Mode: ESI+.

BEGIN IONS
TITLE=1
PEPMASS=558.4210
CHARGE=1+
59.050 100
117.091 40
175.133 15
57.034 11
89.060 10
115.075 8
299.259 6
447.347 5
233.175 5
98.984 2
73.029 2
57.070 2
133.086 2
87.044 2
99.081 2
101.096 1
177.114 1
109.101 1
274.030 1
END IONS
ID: [M+NH4]+ of C27H56O10: PPG (9), CC(O)COC(C)COC(C)COC(C)COC(C)COC(C)COC(C)COC(C)COC(C)CO. Likely class: Organooxygen compounds. Observed at 3.4 min.
Peak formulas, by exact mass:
57.034 C3H5O+
59.050 C3H7O+
89.060 C4H9O2+
115.075 C6H11O2+
117.091 C6H13O2+
175.133 C9H19O3+
233.175 C12H25O4+
299.259 C18H35O3+
Possible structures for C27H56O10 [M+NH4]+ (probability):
PPG (9), CC(O)COC(C)COC(C)COC(C)COC(C)COC(C)COC(C)COC(C)COC(C)CO 0.96
other 0.04

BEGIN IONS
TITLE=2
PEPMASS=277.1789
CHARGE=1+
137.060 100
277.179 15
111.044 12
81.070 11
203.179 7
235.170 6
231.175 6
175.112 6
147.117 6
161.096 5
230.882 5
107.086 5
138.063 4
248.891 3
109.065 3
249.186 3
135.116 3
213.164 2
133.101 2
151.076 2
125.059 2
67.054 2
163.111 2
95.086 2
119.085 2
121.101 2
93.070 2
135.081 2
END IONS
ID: Composition C17H25O3+; not identified further. Observed at 3.5 min.
Peak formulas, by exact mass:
81.070 C6H9+ (C11H16O3 lost)
107.086 C8H11+ (C9H14O3 lost)
111.044 C6H7O2+ (C11H18O lost)
137.060 C8H9O2+ (C9H16O lost)
147.117 C11H15+ (C6H10O3 lost)
161.096 C11H13O+ (C6H12O2 lost)
175.112 C12H15O+ (C5H10O2 lost)
203.179 C15H23+ (C2H2O3 lost)
231.175 C16H23O+ (CH2O2 lost)
235.170 C15H23O2+ (C2H2O lost)
277.179 C17H25O3+ (precursor)

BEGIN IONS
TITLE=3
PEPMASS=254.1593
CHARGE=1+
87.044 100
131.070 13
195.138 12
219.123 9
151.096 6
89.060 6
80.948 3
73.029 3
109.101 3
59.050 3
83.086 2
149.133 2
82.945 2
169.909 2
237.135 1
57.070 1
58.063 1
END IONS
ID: Composition C10H24NO6+; not identified further. Observed at 3.5 min.
Peak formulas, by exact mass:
87.044 C4H7O2+ (C6H17NO4 lost)
89.060 C4H9O2+ (C6H15NO4 lost)
131.070 C6H11O3+ (C4H13NO3 lost)
151.096 C6H15O4+ (C4H9NO2 lost)
219.123 C10H19O5+ (H2O + NH3 lost)

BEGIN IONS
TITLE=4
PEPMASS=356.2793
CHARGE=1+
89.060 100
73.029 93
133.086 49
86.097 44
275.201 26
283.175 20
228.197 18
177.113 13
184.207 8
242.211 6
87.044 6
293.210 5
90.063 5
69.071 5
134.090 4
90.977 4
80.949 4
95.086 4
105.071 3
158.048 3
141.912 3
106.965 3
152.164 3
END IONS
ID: Composition C20H38NO4+; not identified further. Observed at 3.4 min.
Peak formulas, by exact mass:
69.071 C5H9+
73.029 C3H5O2+
87.044 C4H7O2+
228.197 C13H26NO2+ (C7H12O2 lost)
242.211 C14H28NO2+ (C6H10O2 lost)
275.201 C18H27O2+ (C2H11NO2 lost)
293.210 C18H29O3+ (C2H9NO lost)

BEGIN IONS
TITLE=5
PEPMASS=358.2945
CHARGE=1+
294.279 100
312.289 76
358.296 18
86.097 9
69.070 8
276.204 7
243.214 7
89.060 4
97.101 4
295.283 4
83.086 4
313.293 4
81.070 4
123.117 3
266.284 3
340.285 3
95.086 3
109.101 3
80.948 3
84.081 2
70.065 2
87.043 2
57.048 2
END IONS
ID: Composition C20H40NO4+; not identified further. Observed at 3.4 min.
Peak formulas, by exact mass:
69.070 C5H9+
83.086 C6H11+
86.097 C5H12N+
97.101 C7H13+
294.279 C19H36NO+ (CH2O2 + H2O lost)
312.289 C19H38NO2+ (CH2O2 lost)
358.296 C20H40NO4+ (precursor)

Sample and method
Source given for the study: environmental samples
Mass spectrometer: Q Exactive
Preparation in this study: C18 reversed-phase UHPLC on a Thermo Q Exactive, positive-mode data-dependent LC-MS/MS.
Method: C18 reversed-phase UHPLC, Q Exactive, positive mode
Study: EMP 500 Metabolomics
MassIVE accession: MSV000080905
